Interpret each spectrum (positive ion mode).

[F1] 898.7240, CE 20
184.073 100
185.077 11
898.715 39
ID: PC 44:2, C52H100NO8P, [M+H]+; phosphatidylcholine by its class-specific fragments. RT 412 s.
Assigned peaks: 184.073 C5H15NO4P+

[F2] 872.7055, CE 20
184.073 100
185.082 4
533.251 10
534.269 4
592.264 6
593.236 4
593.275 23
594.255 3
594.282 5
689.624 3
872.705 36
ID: phosphatidylcholine; PC 42:1; C50H98NO8P; [M+H]+. RT 407 s.
Assigned peaks: 184.073 C5H15NO4P+; 185.082 C9H13O4+; 872.705 precursor

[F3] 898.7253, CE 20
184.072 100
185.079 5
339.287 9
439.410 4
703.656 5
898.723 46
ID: Fragments are those of a phosphatidylcholine. Mass fits PC 44:2, C52H100NO8P, as [M+H]+. RT 406 s.
Assigned peaks: 184.072 C5H15NO4P+; 339.287 C21H39O3+; 898.723 precursor

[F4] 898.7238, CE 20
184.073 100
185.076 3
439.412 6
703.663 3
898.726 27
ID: PC 44:2, C52H100NO8P, [M+H]+; phosphatidylcholine by its class-specific fragments. Only the total of carbons and double bonds is known. RT 407 s.
Assigned peaks: 184.073 C5H15NO4P+; 439.412 C28H55O3+; 898.726 precursor

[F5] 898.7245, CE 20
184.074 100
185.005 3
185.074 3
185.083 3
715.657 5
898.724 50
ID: PC 44:2, C52H100NO8P, [M+H]+; phosphatidylcholine by its class-specific fragments. RT 410 s.

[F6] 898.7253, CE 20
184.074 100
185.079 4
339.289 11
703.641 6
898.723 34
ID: Lipid: PC 44:2 (C52H100NO8P, [M+H]+). RT 407 s.
Assigned peaks: 184.074 C5H15NO4P+; 339.289 C21H39O3+; 898.723 precursor

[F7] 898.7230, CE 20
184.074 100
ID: PC 44:2, C52H100NO8P, [M+H]+; phosphatidylcholine by its class-specific fragments. RT 409 s.
Assigned peaks: 184.074 C5H15NO4P+

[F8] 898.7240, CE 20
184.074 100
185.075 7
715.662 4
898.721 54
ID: [M+H]+ of PC 44:2, C52H100NO8P (rule-based lipid annotation). Only the total of carbons and double bonds is known. RT 413 s.
Assigned peaks: 184.074 C5H15NO4P+; 715.662 C47H87O4+; 898.721 precursor

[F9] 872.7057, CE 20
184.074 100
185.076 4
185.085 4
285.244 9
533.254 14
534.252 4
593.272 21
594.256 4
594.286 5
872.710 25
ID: Fragments are those of a phosphatidylcholine. Mass fits PC 42:1, C50H98NO8P, as [M+H]+. RT 408 s.
Assigned peaks: 184.074 C5H15NO4P+; 285.244 C17H33O3+; 872.710 precursor

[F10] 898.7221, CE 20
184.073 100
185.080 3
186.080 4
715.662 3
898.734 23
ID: phosphatidylcholine; PC 44:2; C52H100NO8P; [M+H]+. RT 411 s.
Assigned peaks: 184.073 C5H15NO4P+; 898.734 precursor

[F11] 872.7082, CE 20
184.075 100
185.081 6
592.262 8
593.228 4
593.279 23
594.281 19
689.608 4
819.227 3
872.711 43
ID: PC 42:1, C50H98NO8P, [M+H]+; phosphatidylcholine by its class-specific fragments. RT 406 s.
Assigned peaks: 689.608 C44H81O5+; 872.711 precursor

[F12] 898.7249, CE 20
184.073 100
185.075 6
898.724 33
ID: [M+H]+ of PC 44:2, C52H100NO8P (rule-based lipid annotation). RT 411 s.
Assigned peaks: 184.073 C5H15NO4P+; 898.724 precursor

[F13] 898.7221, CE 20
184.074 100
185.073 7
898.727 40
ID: [M+H]+ of PC 44:2, C52H100NO8P (rule-based lipid annotation). RT 412 s.

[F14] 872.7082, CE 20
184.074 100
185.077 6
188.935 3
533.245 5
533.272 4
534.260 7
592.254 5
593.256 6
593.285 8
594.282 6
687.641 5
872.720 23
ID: Level 3: PC 42:1 | C50H98NO8P | [M+H]+. Sum composition; the individual chains are not resolved. RT 406 s.

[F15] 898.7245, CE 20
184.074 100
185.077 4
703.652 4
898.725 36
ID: Level 3: PC 44:2 | C52H100NO8P | [M+H]+. RT 409 s.
Assigned peaks: 184.074 C5H15NO4P+; 898.725 precursor

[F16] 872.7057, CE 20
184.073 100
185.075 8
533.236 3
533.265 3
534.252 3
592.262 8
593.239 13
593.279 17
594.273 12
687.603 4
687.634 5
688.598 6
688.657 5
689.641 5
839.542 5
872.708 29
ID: Lipid: PC 42:1 (C50H98NO8P, [M+H]+). RT 409 s.
Assigned peaks: 184.073 C5H15NO4P+; 687.603 C41H84O5P+; 688.598 C40H83NO5P+; 872.708 precursor

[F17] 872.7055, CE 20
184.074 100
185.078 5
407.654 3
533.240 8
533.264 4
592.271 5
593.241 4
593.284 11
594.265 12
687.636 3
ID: PC 42:1, C50H98NO8P, [M+H]+; phosphatidylcholine by its class-specific fragments. Only the total of carbons and double bonds is known. RT 407 s.
Assigned peaks: 184.074 C5H15NO4P+

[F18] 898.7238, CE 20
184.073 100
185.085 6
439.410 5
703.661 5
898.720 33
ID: phosphatidylcholine; PC 44:2; C52H100NO8P; [M+H]+. RT 408 s.
Assigned peaks: 184.073 C5H15NO4P+; 703.661 C46H87O4+; 898.720 precursor

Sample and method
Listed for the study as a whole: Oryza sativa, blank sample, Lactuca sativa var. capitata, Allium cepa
Mass spectrometer: Waters Xevo G2 Q-Tof
Run details: organism: Basella alba; growth med: soil (promix and vermiculite); tissue: leaf, stem
Project: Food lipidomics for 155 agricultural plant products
